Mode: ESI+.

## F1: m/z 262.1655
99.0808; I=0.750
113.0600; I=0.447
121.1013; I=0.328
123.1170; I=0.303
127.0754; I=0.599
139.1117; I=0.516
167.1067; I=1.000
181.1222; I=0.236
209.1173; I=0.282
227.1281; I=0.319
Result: C12H24NO5+; most likely C12H20O5 as [M+NH4]+. No structure assigned. (p = 0.98). RT = 4.2 min.
Peak formulas, by exact mass: 99.0808 C6H11O+; 113.0600 C6H9O2+; 121.1013 C9H13+; 123.1170 C9H15+; 127.0754 C7H11O2+; 139.1117 C9H15O+; 167.1067 C10H15O2+ loss of C2H9NO3; 181.1222 C11H17O2+ loss of CH7NO3; 209.1173 C12H17O3+ loss of 2 H2O + NH3; 227.1281 C12H19O4+ loss of H2O + NH3

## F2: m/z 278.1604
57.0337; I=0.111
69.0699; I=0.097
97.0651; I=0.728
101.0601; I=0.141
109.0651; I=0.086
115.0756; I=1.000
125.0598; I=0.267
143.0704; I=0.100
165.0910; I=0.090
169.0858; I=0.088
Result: C12H24NO6+; most likely C12H20O6 as [M+NH4]+. No structure assigned. (p = 0.92). RT = 3.6 min.
Peak formulas, by exact mass: 57.0337 C3H5O+; 69.0699 C5H9+; 97.0651 C6H9O+; 101.0601 C5H9O2+; 109.0651 C7H9O+; 115.0756 C6H11O2+; 125.0598 C7H9O2+; 143.0704 C7H11O3+; 165.0910 C10H13O2+; 169.0858 C9H13O3+

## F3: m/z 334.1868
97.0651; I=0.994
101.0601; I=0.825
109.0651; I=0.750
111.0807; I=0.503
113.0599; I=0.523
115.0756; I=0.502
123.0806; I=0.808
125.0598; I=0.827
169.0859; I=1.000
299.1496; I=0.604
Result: C15H28NO7+; most likely C15H24O7 as [M+NH4]+. No structure assigned. (p = 0.98). RT = 3.9 min.
Peak formulas, by exact mass: 97.0651 C6H9O+; 101.0601 C5H9O2+; 109.0651 C7H9O+; 111.0807 C7H11O+; 113.0599 C6H9O2+; 115.0756 C6H11O2+; 123.0806 C8H11O+; 125.0598 C7H9O2+; 169.0859 C9H13O3+; 299.1496 C15H23O6+ loss of H2O + NH3
Possible structures for C15H24O7 [M+NH4]+ (probability): CC1(C)OCC(C2OC(C)(C)OC2C2OC(C)(C)OC2=O)O1 (6%); CC1OC2(C)C(CC1O)OC1CC3OCOCC3OC1C2O (4%); not listed (90%)

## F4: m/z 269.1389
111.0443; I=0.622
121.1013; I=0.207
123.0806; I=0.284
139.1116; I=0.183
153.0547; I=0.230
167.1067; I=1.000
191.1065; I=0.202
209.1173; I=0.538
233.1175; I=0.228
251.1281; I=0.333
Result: Ion formula C14H21O5+; adduct and structure open. Another ion of the same compound would help confirm this. (p = 0.98). RT = 3.8 min.
Peak formulas, by exact mass: 111.0443 C6H7O2+; 121.1013 C9H13+; 123.0806 C8H11O+; 139.1116 C9H15O+; 153.0547 C8H9O3+; 167.1067 C10H15O2+; 191.1065 C12H15O2+ loss of C2H6O3; 209.1173 C12H17O3+ loss of C2H4O2; 233.1175 C14H17O3+ loss of 2 H2O; 251.1281 C14H19O4+ loss of H2O

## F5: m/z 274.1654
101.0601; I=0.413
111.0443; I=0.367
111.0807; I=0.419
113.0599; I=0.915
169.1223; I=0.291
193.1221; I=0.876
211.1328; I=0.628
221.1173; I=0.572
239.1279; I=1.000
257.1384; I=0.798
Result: C13H24NO5+; most likely C13H20O5 as [M+NH4]+. No structure assigned. (p = 0.99). RT = 4.2 min.
Peak formulas, by exact mass: 101.0601 C5H9O2+; 111.0443 C6H7O2+; 111.0807 C7H11O+; 113.0599 C6H9O2+; 169.1223 C10H17O2+; 193.1221 C12H17O2+ loss of CH7NO3; 211.1328 C12H19O3+ loss of CH5NO2; 221.1173 C13H17O3+ loss of 2 H2O + NH3; 239.1279 C13H19O4+ loss of H2O + NH3; 257.1384 C13H21O5+ loss of NH3
Possible structures for C13H20O5 [M+NH4]+ (probability): CC1CC(C)(C2OC(=O)C(C)C(O)C2C)OC1=O (37%); CC(=O)C1(C)CC2(O)CC(C)(C(C)=O)OC2(C)O1 (8%); not listed (55%)

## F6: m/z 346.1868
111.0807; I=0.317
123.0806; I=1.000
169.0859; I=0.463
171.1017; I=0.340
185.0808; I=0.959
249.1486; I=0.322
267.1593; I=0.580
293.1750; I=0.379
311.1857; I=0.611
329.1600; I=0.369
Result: C16H28NO7+; most likely C16H24O7 as [M+NH4]+. No structure assigned. (p = 0.94). RT = 4.0 min.
Peak formulas, by exact mass: 111.0807 C7H11O+; 123.0806 C8H11O+; 169.0859 C9H13O3+; 171.1017 C9H15O3+; 185.0808 C9H13O4+; 249.1486 C15H21O3+ loss of CH7NO4; 267.1593 C15H23O4+ loss of CH5NO3; 329.1600 C16H25O7+ loss of NH3

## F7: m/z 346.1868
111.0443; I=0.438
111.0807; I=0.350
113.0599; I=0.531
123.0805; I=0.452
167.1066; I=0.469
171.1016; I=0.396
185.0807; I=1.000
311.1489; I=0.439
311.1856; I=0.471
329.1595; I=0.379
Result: C16H28NO7+; most likely C16H24O7 as [M+NH4]+. No structure assigned. (p = 0.96). RT = 4.1 min.
Peak formulas, by exact mass: 111.0443 C6H7O2+; 111.0807 C7H11O+; 113.0599 C6H9O2+; 123.0805 C8H11O+; 167.1066 C10H15O2+; 171.1016 C9H15O3+; 185.0807 C9H13O4+; 311.1489 C16H23O6+ loss of H2O + NH3; 329.1595 C16H25O7+ loss of NH3

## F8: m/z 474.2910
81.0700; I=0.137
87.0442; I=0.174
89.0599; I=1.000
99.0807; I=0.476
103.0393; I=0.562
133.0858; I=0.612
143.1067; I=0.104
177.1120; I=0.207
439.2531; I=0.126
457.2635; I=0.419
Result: C20H44NO11+; most likely C20H40O11 as [M+NH4]+. No structure assigned. (p = 0.98). RT = 3.9 min.
Peak formulas, by exact mass: 81.0700 C6H9+; 87.0442 C4H7O2+; 89.0599 C4H9O2+; 99.0807 C6H11O+; 103.0393 C4H7O3+; 133.0858 C6H13O3+; 143.1067 C8H15O2+; 177.1120 C8H17O4+; 439.2531 C20H39O10+ loss of H2O + NH3; 457.2635 C20H41O11+ loss of NH3

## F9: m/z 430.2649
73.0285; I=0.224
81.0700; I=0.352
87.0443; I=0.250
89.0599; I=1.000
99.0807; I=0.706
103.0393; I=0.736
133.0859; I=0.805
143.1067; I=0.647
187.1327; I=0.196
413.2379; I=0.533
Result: C18H40NO10+; most likely C18H36O10 as [M+NH4]+. No structure assigned. (p = 0.94). RT = 3.8 min.
Peak formulas, by exact mass: 73.0285 C3H5O2+; 81.0700 C6H9+; 87.0443 C4H7O2+; 89.0599 C4H9O2+; 99.0807 C6H11O+; 103.0393 C4H7O3+; 133.0859 C6H13O3+; 143.1067 C8H15O2+; 187.1327 C10H19O3+; 413.2379 C18H37O10+ loss of NH3

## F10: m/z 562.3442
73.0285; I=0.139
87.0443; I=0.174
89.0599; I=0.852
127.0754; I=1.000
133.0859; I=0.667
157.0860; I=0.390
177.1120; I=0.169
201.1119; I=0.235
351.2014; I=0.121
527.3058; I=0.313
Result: C24H52NO13+; most likely C24H48O13 as [M+NH4]+. No structure assigned. (p = 0.90). RT = 3.9 min.
Peak formulas, by exact mass: 73.0285 C3H5O2+; 87.0443 C4H7O2+; 89.0599 C4H9O2+; 127.0754 C7H11O2+; 133.0859 C6H13O3+; 157.0860 C8H13O3+; 177.1120 C8H17O4+; 201.1119 C10H17O4+; 527.3058 C24H47O12+ loss of H2O + NH3

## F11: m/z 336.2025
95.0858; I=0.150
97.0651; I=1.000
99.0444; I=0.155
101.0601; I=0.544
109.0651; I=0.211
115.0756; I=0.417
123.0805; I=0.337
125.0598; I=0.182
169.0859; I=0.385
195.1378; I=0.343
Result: C15H30NO7+; most likely C15H26O7 as [M+NH4]+. No structure assigned. (p = 0.85). RT = 3.8 min.
Peak formulas, by exact mass: 95.0858 C7H11+; 97.0651 C6H9O+; 99.0444 C5H7O2+; 101.0601 C5H9O2+; 109.0651 C7H9O+; 115.0756 C6H11O2+; 123.0805 C8H11O+; 125.0598 C7H9O2+; 169.0859 C9H13O3+; 195.1378 C12H19O2+

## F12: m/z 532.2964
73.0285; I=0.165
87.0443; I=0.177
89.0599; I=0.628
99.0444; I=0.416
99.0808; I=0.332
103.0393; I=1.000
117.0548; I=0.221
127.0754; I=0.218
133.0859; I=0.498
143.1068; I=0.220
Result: C22H46NO13+; most likely C22H42O13 as [M+NH4]+. No structure assigned. Likely class: Carboxylic acids and derivatives. (p = 0.98). RT = 4.1 min.
Peak formulas, by exact mass: 73.0285 C3H5O2+; 87.0443 C4H7O2+; 89.0599 C4H9O2+; 99.0444 C5H7O2+; 99.0808 C6H11O+; 103.0393 C4H7O3+; 117.0548 C5H9O3+; 127.0754 C7H11O2+; 133.0859 C6H13O3+; 143.1068 C8H15O2+
Possible structures for C22H42O13 [M+NH4]+ (probability): O=C(O)CCOCCOCCOCCOCCOCCOCCOCCOCCOCCC(=O)O (10%); not listed (90%)

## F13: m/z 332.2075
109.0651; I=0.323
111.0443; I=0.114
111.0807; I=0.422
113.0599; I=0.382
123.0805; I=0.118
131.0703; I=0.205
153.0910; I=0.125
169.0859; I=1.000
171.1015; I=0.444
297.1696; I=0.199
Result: Ion formula C16H30NO6+; adduct and structure open. (p = 0.98). RT = 4.2 min.
Peak formulas, by exact mass: 109.0651 C7H9O+; 111.0443 C6H7O2+; 111.0807 C7H11O+; 113.0599 C6H9O2+; 123.0805 C8H11O+; 131.0703 C6H11O3+; 153.0910 C9H13O2+; 169.0859 C9H13O3+; 171.1015 C9H15O3+; 297.1696 C16H25O5+ loss of H2O + NH3

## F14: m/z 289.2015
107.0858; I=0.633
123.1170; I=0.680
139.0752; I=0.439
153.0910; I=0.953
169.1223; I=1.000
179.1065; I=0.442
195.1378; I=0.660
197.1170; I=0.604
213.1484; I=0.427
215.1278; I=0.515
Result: C15H29O5+; most likely C15H28O5 as [M+H]+. No structure assigned. (p = 0.91). RT = 4.1 min.
Peak formulas, by exact mass: 107.0858 C8H11+; 123.1170 C9H15+; 139.0752 C8H11O2+; 153.0910 C9H13O2+; 169.1223 C10H17O2+; 195.1378 C12H19O2+ loss of C3H10O3; 213.1484 C12H21O3+ loss of C3H8O2; 215.1278 C11H19O4+ loss of C4H10O

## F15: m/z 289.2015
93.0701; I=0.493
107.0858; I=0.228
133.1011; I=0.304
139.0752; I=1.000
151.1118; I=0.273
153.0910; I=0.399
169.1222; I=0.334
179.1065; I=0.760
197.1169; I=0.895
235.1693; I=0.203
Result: Ion formula C15H29O5+; adduct and structure open. (p = 0.94). RT = 3.8 min.
Peak formulas, by exact mass: 93.0701 C7H9+; 107.0858 C8H11+; 133.1011 C10H13+; 139.0752 C8H11O2+; 151.1118 C10H15O+; 153.0910 C9H13O2+; 169.1222 C10H17O2+; 235.1693 C15H23O2+ loss of 3 H2O

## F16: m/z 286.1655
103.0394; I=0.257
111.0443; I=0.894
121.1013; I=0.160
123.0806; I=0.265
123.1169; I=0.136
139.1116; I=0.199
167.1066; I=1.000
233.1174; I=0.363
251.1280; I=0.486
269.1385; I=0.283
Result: C14H24NO5+; most likely C14H20O5 as [M+NH4]+. No structure assigned. (p = 0.98). RT = 3.8 min.
Peak formulas, by exact mass: 103.0394 C4H7O3+; 111.0443 C6H7O2+; 121.1013 C9H13+; 123.0806 C8H11O+; 123.1169 C9H15+; 139.1116 C9H15O+; 167.1066 C10H15O2+; 233.1174 C14H17O3+ loss of 2 H2O + NH3; 251.1280 C14H19O4+ loss of H2O + NH3; 269.1385 C14H21O5+ loss of NH3

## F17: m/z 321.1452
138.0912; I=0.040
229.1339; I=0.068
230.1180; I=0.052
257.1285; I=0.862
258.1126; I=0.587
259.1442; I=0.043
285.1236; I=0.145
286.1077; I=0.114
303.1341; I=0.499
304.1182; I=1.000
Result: Ion formula C16H21N2O5+; adduct and structure open. (p = 1.00). RT = 4.1 min.
Peak formulas, by exact mass: 229.1339 C14H17N2O+ loss of C2H4O4; 230.1180 C14H16NO2+ loss of C2H5NO3; 257.1285 C15H17N2O2+ loss of CH2O2 + H2O; 258.1126 C15H16NO3+ loss of CH5NO2; 259.1442 C15H19N2O2+ loss of CH2O3; 285.1236 C16H17N2O3+ loss of 2 H2O; 286.1077 C16H16NO4+ loss of H2O + NH3; 303.1341 C16H19N2O4+ loss of H2O; 304.1182 C16H18NO5+ loss of NH3

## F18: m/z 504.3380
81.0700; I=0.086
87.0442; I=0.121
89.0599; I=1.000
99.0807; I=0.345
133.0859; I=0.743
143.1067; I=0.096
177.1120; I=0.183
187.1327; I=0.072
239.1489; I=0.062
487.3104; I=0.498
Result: C22H50NO11+; most likely C22H46O11 as [M+NH4]+. No structure assigned. Likely class: Organooxygen compounds. (p = 1.00). RT = 3.9 min.
Peak formulas, by exact mass: 81.0700 C6H9+; 87.0442 C4H7O2+; 89.0599 C4H9O2+; 99.0807 C6H11O+; 133.0859 C6H13O3+; 143.1067 C8H15O2+; 177.1120 C8H17O4+; 187.1327 C10H19O3+; 239.1489 C10H23O6+; 487.3104 C22H47O11+ loss of NH3

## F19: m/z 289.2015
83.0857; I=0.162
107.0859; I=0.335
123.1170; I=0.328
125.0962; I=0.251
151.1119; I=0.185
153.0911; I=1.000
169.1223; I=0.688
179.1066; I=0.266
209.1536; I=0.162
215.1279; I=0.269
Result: C15H29O5+; most likely C15H28O5 as [M+H]+. No structure assigned. (p = 0.91). RT = 4.0 min.
Peak formulas, by exact mass: 83.0857 C6H11+; 107.0859 C8H11+; 123.1170 C9H15+; 125.0962 C8H13O+; 151.1119 C10H15O+; 153.0911 C9H13O2+; 169.1223 C10H17O2+; 209.1536 C13H21O2+ loss of C2H8O3; 215.1279 C11H19O4+ loss of C4H10O

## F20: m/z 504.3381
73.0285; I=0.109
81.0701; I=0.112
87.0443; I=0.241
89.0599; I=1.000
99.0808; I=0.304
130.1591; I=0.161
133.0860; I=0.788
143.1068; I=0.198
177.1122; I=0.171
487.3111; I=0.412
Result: C22H50NO11+; most likely C22H46O11 as [M+NH4]+. No structure assigned. Likely class: Organooxygen compounds. (p = 0.98). RT = 4.0 min.
Peak formulas, by exact mass: 73.0285 C3H5O2+; 81.0701 C6H9+; 87.0443 C4H7O2+; 89.0599 C4H9O2+; 99.0808 C6H11O+; 133.0860 C6H13O3+; 143.1068 C8H15O2+; 177.1122 C8H17O4+; 487.3111 C22H47O11+ loss of NH3

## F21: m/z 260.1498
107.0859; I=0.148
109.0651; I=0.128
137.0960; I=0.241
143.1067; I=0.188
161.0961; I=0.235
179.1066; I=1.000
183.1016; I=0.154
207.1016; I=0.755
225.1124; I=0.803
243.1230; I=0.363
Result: Ion formula C12H22NO5+; adduct and structure open. (p = 1.00). RT = 3.8 min.
Peak formulas, by exact mass: 107.0859 C8H11+; 109.0651 C7H9O+; 137.0960 C9H13O+; 143.1067 C8H15O2+; 161.0961 C11H13O+ loss of CH9NO4; 179.1066 C11H15O2+ loss of CH7NO3; 183.1016 C10H15O3+ loss of C2H7NO2; 207.1016 C12H15O3+ loss of 2 H2O + NH3; 225.1124 C12H17O4+ loss of H2O + NH3; 243.1230 C12H19O5+ loss of NH3

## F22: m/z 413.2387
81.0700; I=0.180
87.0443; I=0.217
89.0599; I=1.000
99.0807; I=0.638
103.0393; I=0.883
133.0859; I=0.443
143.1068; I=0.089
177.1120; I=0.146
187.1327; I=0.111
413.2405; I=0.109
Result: Ion formula C18H37O10+; adduct and structure open. Likely class: Carboxylic acids and derivatives. (p = 0.98). RT = 3.8 min.
Peak formulas, by exact mass: 81.0700 C6H9+; 87.0443 C4H7O2+; 89.0599 C4H9O2+; 99.0807 C6H11O+; 103.0393 C4H7O3+; 133.0859 C6H13O3+; 143.1068 C8H15O2+; 177.1120 C8H17O4+; 187.1327 C10H19O3+; 413.2405 C18H37O10+ (precursor)

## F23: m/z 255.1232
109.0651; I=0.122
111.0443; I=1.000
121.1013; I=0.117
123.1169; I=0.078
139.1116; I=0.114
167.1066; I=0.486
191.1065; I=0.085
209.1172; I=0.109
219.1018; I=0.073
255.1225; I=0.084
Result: Ion formula C13H19O5+; adduct and structure open. (p = 0.99). RT = 4.0 min.
Peak formulas, by exact mass: 109.0651 C7H9O+; 111.0443 C6H7O2+; 121.1013 C9H13+; 123.1169 C9H15+; 139.1116 C9H15O+; 167.1066 C10H15O2+ loss of C3H4O3; 191.1065 C12H15O2+ loss of CH2O2 + H2O; 209.1172 C12H17O3+ loss of CH2O2; 219.1018 C13H15O3+ loss of 2 H2O; 255.1225 C13H19O5+ (precursor)

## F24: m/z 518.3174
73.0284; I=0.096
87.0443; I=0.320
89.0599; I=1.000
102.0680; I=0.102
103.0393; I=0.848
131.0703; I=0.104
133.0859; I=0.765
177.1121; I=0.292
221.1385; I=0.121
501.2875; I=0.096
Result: C22H48NO12+; most likely C22H44O12 as [M+NH4]+. No structure assigned. Likely class: Carboxylic acids and derivatives. (p = 0.90). RT = 4.1 min.
Peak formulas, by exact mass: 73.0284 C3H5O2+; 87.0443 C4H7O2+; 89.0599 C4H9O2+; 103.0393 C4H7O3+; 131.0703 C6H11O3+; 133.0859 C6H13O3+; 177.1121 C8H17O4+; 221.1385 C10H21O5+
Possible structures for C22H44O12 [M+NH4]+ (probability): CCOC(=O)COCCOCCOCCOCCOCCOCCOCCOCCOCCO (in silico) (20%); COC(=O)CCOCCOCCOCCOCCOCCOCCOCCOCCOCCO (3%); not listed (77%)

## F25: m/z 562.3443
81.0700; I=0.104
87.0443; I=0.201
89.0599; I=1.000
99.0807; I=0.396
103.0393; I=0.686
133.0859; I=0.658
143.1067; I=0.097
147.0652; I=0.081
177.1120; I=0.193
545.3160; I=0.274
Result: C24H52NO13+; most likely C24H48O13 as [M+NH4]+. No structure assigned. (p = 1.00). RT = 4.0 min.
Peak formulas, by exact mass: 81.0700 C6H9+; 87.0443 C4H7O2+; 89.0599 C4H9O2+; 99.0807 C6H11O+; 103.0393 C4H7O3+; 133.0859 C6H13O3+; 143.1067 C8H15O2+; 147.0652 C6H11O4+; 177.1120 C8H17O4+; 545.3160 C24H49O13+ loss of NH3

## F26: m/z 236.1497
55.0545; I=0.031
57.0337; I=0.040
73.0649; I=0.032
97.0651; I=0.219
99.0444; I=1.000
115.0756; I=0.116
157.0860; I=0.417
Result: Ion formula C10H22NO5+; adduct and structure open. (p = 0.99). RT = 3.8 min.
Peak formulas, by exact mass: 57.0337 C3H5O+; 97.0651 C6H9O+; 99.0444 C5H7O2+; 115.0756 C6H11O2+; 157.0860 C8H13O3+ loss of C2H9NO2

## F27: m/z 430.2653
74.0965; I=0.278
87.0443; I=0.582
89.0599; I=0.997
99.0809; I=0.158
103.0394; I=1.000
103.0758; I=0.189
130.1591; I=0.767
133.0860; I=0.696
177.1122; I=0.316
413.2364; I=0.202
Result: Ion formula C18H40NO10+; adduct and structure open. Likely class: Carboxylic acids and derivatives. (p = 1.00). RT = 4.0 min.
Peak formulas, by exact mass: 87.0443 C4H7O2+; 89.0599 C4H9O2+; 99.0809 C6H11O+; 103.0394 C4H7O3+; 103.0758 C5H11O2+; 133.0860 C6H13O3+; 177.1122 C8H17O4+

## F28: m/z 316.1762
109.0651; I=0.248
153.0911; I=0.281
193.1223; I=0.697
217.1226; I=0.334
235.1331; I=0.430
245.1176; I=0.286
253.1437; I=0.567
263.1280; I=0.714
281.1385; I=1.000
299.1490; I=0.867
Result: Ion formula C15H26NO6+; adduct and structure open. (p = 1.00). RT = 3.9 min.
Peak formulas, by exact mass: 109.0651 C7H9O+; 153.0911 C9H13O2+; 193.1223 C12H17O2+; 217.1226 C14H17O2+ loss of CH9NO4; 235.1331 C14H19O3+ loss of CH7NO3; 245.1176 C15H17O3+ loss of H9NO3; 253.1437 C14H21O4+ loss of CH5NO2; 263.1280 C15H19O4+ loss of 2 H2O + NH3; 281.1385 C15H21O5+ loss of H2O + NH3; 299.1490 C15H23O6+ loss of NH3

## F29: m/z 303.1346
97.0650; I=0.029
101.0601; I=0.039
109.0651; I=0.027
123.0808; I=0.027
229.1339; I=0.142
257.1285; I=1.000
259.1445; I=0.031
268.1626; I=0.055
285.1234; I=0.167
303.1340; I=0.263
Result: Ion formula C16H19N2O4+; adduct and structure open. (p = 1.00). RT = 4.2 min.
Peak formulas, by exact mass: 229.1339 C14H17N2O+ loss of C2H2O3; 257.1285 C15H17N2O2+ loss of CH2O2; 285.1234 C16H17N2O3+ loss of H2O; 303.1340 C16H19N2O4+ (precursor)

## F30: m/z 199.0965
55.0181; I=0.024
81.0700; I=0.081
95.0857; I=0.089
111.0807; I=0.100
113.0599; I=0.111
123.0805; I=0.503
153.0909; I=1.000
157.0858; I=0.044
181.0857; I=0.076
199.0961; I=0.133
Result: Ion formula C10H15O4+; adduct and structure open. (p = 0.97). RT = 4.2 min.
Peak formulas, by exact mass: 81.0700 C6H9+; 95.0857 C7H11+; 111.0807 C7H11O+ loss of C3H4O3; 113.0599 C6H9O2+ loss of C4H6O2; 123.0805 C8H11O+ loss of C2H4O3; 153.0909 C9H13O2+ loss of CH2O2; 157.0858 C8H13O3+ loss of C2H2O; 181.0857 C10H13O3+ loss of H2O; 199.0961 C10H15O4+ (precursor)

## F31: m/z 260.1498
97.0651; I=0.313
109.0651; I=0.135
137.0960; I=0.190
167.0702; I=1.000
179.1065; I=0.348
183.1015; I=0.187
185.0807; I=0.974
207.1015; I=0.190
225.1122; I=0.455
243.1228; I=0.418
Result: C12H22NO5+; most likely C12H18O5 as [M+NH4]+. No structure assigned. (p = 0.96). RT = 3.7 min.
Peak formulas, by exact mass: 97.0651 C6H9O+; 109.0651 C7H9O+; 137.0960 C9H13O+; 167.0702 C9H11O3+ loss of C3H11NO2; 179.1065 C11H15O2+ loss of CH7NO3; 183.1015 C10H15O3+ loss of C2H7NO2; 185.0807 C9H13O4+ loss of C3H9NO; 207.1015 C12H15O3+ loss of 2 H2O + NH3; 225.1122 C12H17O4+ loss of H2O + NH3; 243.1228 C12H19O5+ loss of NH3

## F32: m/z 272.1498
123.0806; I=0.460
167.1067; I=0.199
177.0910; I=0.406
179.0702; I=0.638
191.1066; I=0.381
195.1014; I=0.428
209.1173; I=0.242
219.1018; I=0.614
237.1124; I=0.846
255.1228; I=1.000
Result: Ion formula C13H22NO5+; adduct and structure open. (p = 1.00). RT = 3.8 min.
Peak formulas, by exact mass: 123.0806 C8H11O+; 167.1067 C10H15O2+; 177.0910 C11H13O2+ loss of C2H9NO3; 179.0702 C10H11O3+ loss of C3H11NO2; 191.1066 C12H15O2+ loss of CH7NO3; 195.1014 C11H15O3+ loss of C2H7NO2; 209.1173 C12H17O3+ loss of CH5NO2; 219.1018 C13H15O3+ loss of 2 H2O + NH3; 237.1124 C13H17O4+ loss of H2O + NH3; 255.1228 C13H19O5+ loss of NH3

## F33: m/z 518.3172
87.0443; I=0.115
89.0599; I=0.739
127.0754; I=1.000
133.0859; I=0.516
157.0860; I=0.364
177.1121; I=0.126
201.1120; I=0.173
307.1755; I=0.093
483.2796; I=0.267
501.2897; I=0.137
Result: C22H48NO12+; most likely C22H44O12 as [M+NH4]+. No structure assigned. (p = 0.94). RT = 3.8 min.
Peak formulas, by exact mass: 87.0443 C4H7O2+; 89.0599 C4H9O2+; 127.0754 C7H11O2+; 133.0859 C6H13O3+; 157.0860 C8H13O3+; 177.1121 C8H17O4+; 201.1120 C10H17O4+; 483.2796 C22H43O11+ loss of H2O + NH3; 501.2897 C22H45O12+ loss of NH3

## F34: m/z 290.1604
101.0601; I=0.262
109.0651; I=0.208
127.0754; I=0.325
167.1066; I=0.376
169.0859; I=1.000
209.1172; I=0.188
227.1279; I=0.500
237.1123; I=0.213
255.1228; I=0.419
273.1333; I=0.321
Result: Ion formula C13H24NO6+; adduct and structure open. (p = 1.00). RT = 3.7 min.
Peak formulas, by exact mass: 101.0601 C5H9O2+; 109.0651 C7H9O+; 127.0754 C7H11O2+; 167.1066 C10H15O2+; 169.0859 C9H13O3+; 209.1172 C12H17O3+ loss of CH7NO3; 227.1279 C12H19O4+ loss of CH5NO2; 237.1123 C13H17O4+ loss of 2 H2O + NH3; 255.1228 C13H19O5+ loss of H2O + NH3; 273.1333 C13H21O6+ loss of NH3

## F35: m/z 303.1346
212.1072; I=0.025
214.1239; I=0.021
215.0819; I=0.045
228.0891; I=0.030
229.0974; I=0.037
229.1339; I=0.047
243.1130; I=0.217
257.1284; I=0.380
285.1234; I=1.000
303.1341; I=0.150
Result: Ion formula C16H19N2O4+; adduct and structure open. (p = 1.00). RT = 3.9 min.
Peak formulas, by exact mass: 215.0819 C12H11N2O2+ loss of C4H8O2; 229.1339 C14H17N2O+ loss of C2H2O3; 243.1130 C14H15N2O2+ loss of C2H4O2; 257.1284 C15H17N2O2+ loss of CH2O2; 285.1234 C16H17N2O3+ loss of H2O; 303.1341 C16H19N2O4+ (precursor)

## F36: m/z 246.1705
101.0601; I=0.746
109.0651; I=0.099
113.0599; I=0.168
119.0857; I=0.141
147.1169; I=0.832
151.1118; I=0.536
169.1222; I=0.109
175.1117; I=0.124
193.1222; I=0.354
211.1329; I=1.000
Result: Ion formula C12H24NO4+; adduct and structure open. (p = 1.00). RT = 4.0 min.
Peak formulas, by exact mass: 101.0601 C5H9O2+; 109.0651 C7H9O+; 113.0599 C6H9O2+; 119.0857 C9H11+; 147.1169 C11H15+ loss of CH9NO4; 151.1118 C10H15O+ loss of C2H9NO3; 169.1222 C10H17O2+ loss of C2H7NO2; 175.1117 C12H15O+ loss of H9NO3; 193.1222 C12H17O2+ loss of 2 H2O + NH3; 211.1329 C12H19O3+ loss of H2O + NH3

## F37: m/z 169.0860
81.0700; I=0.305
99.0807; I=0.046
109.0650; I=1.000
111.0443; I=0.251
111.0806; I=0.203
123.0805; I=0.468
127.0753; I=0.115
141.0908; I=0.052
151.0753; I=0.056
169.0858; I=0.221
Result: Ion formula C9H13O3+; adduct and structure open. (p = 1.00). RT = 3.7 min.
Peak formulas, by exact mass: 81.0700 C6H9+ loss of C3H4O3; 99.0807 C6H11O+ loss of C3H2O2; 109.0650 C7H9O+ loss of C2H4O2; 111.0443 C6H7O2+ loss of C3H6O; 111.0806 C7H11O+ loss of C2H2O2; 123.0805 C8H11O+ loss of CH2O2; 127.0753 C7H11O2+ loss of C2H2O; 141.0908 C8H13O2+ loss of CO; 151.0753 C9H11O2+ loss of H2O; 169.0858 C9H13O3+ (precursor)

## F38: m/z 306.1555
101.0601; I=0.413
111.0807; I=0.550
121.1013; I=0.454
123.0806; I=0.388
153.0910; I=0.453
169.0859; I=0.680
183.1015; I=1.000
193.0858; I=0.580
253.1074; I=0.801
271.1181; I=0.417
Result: C13H24NO7+; most likely C13H20O7 as [M+NH4]+. No structure assigned. (p = 0.99). RT = 3.8 min.
Peak formulas, by exact mass: 101.0601 C5H9O2+; 111.0807 C7H11O+; 121.1013 C9H13+; 123.0806 C8H11O+; 153.0910 C9H13O2+; 169.0859 C9H13O3+; 183.1015 C10H15O3+; 193.0858 C11H13O3+; 253.1074 C13H17O5+ loss of 2 H2O + NH3; 271.1181 C13H19O6+ loss of H2O + NH3

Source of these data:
Source given for the study: Cyanobacteria
MS platform: Q Exactive
Study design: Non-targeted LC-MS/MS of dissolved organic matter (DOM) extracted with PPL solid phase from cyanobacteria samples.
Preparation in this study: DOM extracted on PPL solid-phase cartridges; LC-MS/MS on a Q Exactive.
Extract: PPL solid phase extraction
Material: dissolved organic matter PPL extract
Dataset: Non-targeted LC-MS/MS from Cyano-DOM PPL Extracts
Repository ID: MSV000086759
